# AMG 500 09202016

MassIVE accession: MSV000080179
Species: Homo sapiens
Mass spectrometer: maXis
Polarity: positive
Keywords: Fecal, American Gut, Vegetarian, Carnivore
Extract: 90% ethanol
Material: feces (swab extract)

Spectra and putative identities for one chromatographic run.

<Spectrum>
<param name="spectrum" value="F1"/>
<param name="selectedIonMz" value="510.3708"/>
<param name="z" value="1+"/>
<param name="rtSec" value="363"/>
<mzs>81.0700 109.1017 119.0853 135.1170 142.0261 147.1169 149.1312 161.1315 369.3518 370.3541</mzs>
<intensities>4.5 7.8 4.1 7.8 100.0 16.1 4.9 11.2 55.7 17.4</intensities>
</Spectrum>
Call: Peaks explained: 369.3518 C27H45+, 142.0261 C2H9NO4P+. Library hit: CC(C)CCCC(C)C1CCC2C3CC=C4CC(OP(=O)(O)OCCN)CCC4(C)C3CCC12C; C29H52NO4P; [M+H]+.

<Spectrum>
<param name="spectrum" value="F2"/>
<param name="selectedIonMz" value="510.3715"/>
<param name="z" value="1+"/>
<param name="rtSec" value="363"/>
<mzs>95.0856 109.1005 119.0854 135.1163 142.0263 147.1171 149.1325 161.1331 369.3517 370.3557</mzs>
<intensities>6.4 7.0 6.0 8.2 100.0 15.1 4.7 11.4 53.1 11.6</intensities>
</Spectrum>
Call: Neutral losses: C2H8NO4P (phosphoethanolamine) to 369.3517. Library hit: CC(C)CCCC(C)C1CCC2C3CC=C4CC(OP(=O)(O)OCCN)CCC4(C)C3CCC12C; C29H52NO4P; [M+H]+.

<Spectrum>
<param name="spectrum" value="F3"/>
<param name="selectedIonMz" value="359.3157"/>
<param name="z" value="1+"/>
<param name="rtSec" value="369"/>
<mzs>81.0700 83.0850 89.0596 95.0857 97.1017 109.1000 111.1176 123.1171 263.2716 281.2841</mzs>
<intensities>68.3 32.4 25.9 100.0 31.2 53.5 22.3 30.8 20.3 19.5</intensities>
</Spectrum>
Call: Peaks explained: 97.1017 C7H13+, 95.0857 C7H11+, 83.0850 C6H11+, 81.0700 C6H9+. Likely formula C21H42O4 ([M+H]+, ion C21H43O4+). Class: Fatty Acyls. Estimated probability 0.98.
Ranked candidates for C21H42O4 [M+H]+: 0.15 CCCCCCCCCCCCCCCC(O)CC(O)COC(C)=O (in silico); 0.85 none of these

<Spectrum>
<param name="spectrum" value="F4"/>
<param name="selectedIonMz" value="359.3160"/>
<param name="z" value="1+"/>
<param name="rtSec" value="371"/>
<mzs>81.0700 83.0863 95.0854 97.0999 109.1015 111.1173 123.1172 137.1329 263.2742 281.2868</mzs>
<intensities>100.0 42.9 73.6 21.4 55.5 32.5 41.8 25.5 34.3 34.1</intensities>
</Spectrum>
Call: Fragment formulas: 109.1015 C8H13+, 95.0854 C7H11+, 81.0700 C6H9+. Likely formula C21H42O4 ([M+H]+, ion C21H43O4+). Class: Fatty Acyls. Estimated probability 0.95.
Ranked candidates for C21H42O4 [M+H]+: 0.15 CCCCCCCCCCCCCCCC(O)CC(O)COC(C)=O (in silico); 0.85 none of these

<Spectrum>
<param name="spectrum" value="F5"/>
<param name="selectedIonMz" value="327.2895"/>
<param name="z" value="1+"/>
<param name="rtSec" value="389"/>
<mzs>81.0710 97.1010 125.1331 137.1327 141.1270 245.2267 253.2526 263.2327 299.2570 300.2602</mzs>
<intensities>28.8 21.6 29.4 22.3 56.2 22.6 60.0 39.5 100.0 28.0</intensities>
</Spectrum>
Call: Likely formula C20H38O3 ([M+H]+, ion C20H39O3+). Estimated probability 0.94.
Ranked candidates for C20H38O3 [M+H]+: 0.25 ethyl 10-oxooctadecanoate, CCCCCCCCC(=O)CCCCCCCCC(=O)OCC; 0.75 none of these

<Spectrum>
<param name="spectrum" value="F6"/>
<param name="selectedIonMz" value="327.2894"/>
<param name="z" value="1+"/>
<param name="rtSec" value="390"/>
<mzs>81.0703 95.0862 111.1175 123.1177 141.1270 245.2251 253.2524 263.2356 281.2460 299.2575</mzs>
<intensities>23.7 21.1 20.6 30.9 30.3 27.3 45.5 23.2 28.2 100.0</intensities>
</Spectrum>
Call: Assigned ions: 299.2575 C18H35O3+, 281.2460 C18H33O2+, 253.2524 C17H33O+, 245.2251 C18H29+, 141.1270 C9H17O+, 81.0703 C6H9+. Likely formula C20H38O3 ([M+H]+, ion C20H39O3+). Estimated probability 0.94.
Ranked candidates for C20H38O3 [M+H]+: 0.25 ethyl 10-oxooctadecanoate, CCCCCCCCC(=O)CCCCCCCCC(=O)OCC; 0.75 none of these

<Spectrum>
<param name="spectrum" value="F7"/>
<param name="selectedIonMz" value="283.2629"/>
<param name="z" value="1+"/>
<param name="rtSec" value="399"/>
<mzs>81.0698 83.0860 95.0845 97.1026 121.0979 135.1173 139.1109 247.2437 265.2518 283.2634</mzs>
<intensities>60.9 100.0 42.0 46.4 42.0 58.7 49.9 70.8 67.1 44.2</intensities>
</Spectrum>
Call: Peaks explained: 265.2518 C18H33O+, 83.0860 C6H11+. Ion formula C18H35O2+; adduct and structure open. Class: Fatty Acyls. Estimated probability 1.00.

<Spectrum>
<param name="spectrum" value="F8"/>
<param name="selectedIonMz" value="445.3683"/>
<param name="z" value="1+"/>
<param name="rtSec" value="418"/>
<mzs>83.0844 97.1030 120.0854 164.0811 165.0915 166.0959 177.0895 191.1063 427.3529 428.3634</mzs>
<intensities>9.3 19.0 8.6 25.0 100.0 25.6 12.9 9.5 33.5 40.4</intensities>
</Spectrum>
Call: Fragments: 191.1063 C12H15O2+, 165.0915 C10H13O2+, 83.0844 C6H11+. Ion formula C29H49O3+; adduct and structure open. Class: Prenol lipids. Estimated probability 0.96.

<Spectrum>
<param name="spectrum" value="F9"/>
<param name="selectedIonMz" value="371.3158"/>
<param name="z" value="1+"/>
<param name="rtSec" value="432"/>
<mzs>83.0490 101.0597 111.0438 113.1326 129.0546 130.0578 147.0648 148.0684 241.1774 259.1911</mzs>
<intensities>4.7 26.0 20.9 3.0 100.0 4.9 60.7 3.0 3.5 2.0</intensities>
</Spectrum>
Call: Peaks explained: 259.1911 C14H27O4+, 147.0648 C6H11O4+, 129.0546 C6H9O3+, 111.0438 C6H7O2+, 101.0597 C5H9O2+. Level 2: Di(2-ethylhexyl) adipate | C22H42O4 | [M+H]+ | CCCCC(CC)COC(=O)CCCCC(=O)OCC(CC)CCCC

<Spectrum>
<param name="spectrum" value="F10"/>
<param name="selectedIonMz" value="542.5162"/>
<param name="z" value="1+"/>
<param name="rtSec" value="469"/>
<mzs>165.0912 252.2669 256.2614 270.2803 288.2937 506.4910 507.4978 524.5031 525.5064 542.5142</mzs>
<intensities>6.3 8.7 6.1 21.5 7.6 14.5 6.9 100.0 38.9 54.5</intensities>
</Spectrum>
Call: Likely formula C33H67NO4 ([M+H]+, ion C33H68NO4+). Estimated probability 0.97.

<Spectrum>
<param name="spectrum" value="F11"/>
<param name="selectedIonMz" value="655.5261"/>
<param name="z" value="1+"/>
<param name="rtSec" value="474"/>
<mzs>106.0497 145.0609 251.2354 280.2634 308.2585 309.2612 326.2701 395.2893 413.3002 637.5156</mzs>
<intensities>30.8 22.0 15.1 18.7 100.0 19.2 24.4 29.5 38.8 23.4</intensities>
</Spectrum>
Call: Peaks explained: 413.3002 C22H41N2O5+, 308.2585 C19H34NO2+, 106.0497 C3H8NO3+. Likely formula C37H70N2O7 ([M+H]+, ion C37H71N2O7+). Class: Carboxylic acids and derivatives. Estimated probability 0.98.
Ranked candidates for C37H70N2O7 [M+H]+: 0.49 CC(C)CCCCCCCCCCCC(=O)OC(CCCCCCCCCCCC(C)C)CC(=O)NCC(=O)NC(CO)C(=O)O; 0.05 NAGlySer 15:0/17:0, CCCCCCCCCCCCCCC(=O)OC(CCCCCCCC)CCCCCCCC(=O)NCC(=O)NC(CO)C(=O)O; 0.46 none of these

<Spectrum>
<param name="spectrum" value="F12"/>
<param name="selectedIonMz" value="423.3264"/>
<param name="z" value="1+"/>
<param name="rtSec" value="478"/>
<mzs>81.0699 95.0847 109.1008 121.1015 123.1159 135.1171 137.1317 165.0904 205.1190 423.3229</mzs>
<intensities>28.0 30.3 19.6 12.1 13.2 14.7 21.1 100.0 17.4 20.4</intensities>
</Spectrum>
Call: Ion formula C29H43O2+; adduct and structure open. Class: Prenol lipids. Estimated probability 1.00.
Ranked candidates: 0.30 Vatiquinone, CC(C)=CCCC(C)=CCCC(C)=CCCC(C)(O)CCC1=C(C)C(=O)C(C)=C(C)C1=O as [M+H-H2O]+; 0.10 CC(C)=CCCC(C)=CC=CC(C)=CCCC1(C)CCc2c(C)c(O)c(C)c(C)c2O1 as [M+H]+; 0.60 none of these

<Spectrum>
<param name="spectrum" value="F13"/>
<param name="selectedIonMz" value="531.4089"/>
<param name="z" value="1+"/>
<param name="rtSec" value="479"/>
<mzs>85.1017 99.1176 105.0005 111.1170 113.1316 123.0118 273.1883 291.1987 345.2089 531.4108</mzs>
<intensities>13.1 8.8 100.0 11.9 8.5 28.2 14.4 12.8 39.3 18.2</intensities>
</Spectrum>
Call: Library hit: CCCCCCCCCCCCOC(=O)CCSCCC(=O)OCCCCCCC(O)CCCCC; C30H58O5S; [M+H]+. Branching and double-bond position are not determined by this spectrum. (Organic acids and derivatives > Carboxylic acids and derivatives)

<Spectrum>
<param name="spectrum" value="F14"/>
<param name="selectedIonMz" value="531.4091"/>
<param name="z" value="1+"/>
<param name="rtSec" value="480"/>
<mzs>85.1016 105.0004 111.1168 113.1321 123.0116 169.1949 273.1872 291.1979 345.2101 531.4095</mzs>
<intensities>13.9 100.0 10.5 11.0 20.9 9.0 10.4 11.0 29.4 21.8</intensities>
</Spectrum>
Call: Level 2: C30H58O5S | [M+H]+ | CCCCCCCCCCCCOC(=O)CCSCCC(=O)OCCCCCCC(O)CCCCC The spectrum does not place double bonds or branches.

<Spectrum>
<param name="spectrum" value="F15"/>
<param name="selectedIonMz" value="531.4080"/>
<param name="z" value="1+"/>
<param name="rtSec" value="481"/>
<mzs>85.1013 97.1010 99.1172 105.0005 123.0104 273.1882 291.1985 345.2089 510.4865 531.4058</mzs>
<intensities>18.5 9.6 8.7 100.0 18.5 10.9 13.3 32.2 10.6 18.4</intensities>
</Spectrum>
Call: Fragment formulas: 345.2089 C18H33O4S+, 123.0104 C3H7O3S+, 105.0005 C3H5O2S+, 85.1013 C6H13+. [M+H]+ of C30H58O5S; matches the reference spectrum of C(CCCCCOC(=O)CCSCCC(=O)OCCCCCCCCCCCC)C(O)CCCCC. Chain, branch and double-bond positions are not determined.

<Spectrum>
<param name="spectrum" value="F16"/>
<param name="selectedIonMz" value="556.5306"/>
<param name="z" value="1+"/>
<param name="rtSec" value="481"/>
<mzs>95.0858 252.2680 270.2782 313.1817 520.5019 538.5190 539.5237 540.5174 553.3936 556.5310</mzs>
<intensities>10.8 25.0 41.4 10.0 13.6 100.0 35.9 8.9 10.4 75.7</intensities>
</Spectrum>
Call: Likely formula C34H69NO4 ([M+H]+, ion C34H70NO4+). Class: Sphingolipids. Estimated probability 0.96.

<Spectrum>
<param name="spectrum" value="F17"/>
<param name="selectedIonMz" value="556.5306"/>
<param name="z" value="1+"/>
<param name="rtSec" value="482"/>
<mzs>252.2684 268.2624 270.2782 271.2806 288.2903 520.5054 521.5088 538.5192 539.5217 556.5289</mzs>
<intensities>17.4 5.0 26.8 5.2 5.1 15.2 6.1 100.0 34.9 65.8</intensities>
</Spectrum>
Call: Assigned ions: 538.5192 C34H68NO3+, 520.5054 C34H66NO2+, 288.2903 C17H38NO2+, 270.2782 C17H36NO+, 268.2624 C17H34NO+, 252.2684 C17H34N+. Likely formula C34H69NO4 ([M+H]+, ion C34H70NO4+). Estimated probability 0.99.

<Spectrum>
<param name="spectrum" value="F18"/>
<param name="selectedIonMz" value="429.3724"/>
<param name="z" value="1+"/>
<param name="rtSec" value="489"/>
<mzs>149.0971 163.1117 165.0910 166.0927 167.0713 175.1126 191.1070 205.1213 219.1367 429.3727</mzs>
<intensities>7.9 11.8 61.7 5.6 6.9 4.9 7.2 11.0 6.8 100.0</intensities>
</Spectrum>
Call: Ion formula C29H49O2+; adduct and structure open. Class: Prenol lipids. Estimated probability 0.98.

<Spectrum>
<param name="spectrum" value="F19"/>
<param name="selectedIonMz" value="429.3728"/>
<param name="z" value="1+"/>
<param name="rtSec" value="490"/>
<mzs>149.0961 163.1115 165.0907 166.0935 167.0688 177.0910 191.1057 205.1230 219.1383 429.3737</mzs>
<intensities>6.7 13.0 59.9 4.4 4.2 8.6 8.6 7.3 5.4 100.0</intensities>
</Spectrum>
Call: Ion formula C29H49O2+; adduct and structure open. Class: Prenol lipids. Estimated probability 0.99.

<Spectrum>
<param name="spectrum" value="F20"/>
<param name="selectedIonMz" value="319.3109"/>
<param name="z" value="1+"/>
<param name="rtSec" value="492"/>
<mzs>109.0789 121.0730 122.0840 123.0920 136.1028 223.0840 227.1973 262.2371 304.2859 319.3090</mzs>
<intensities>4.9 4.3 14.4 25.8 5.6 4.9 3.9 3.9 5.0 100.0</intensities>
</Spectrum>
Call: Ion formula C21H39N2+; adduct and structure open. Estimated probability 0.98.
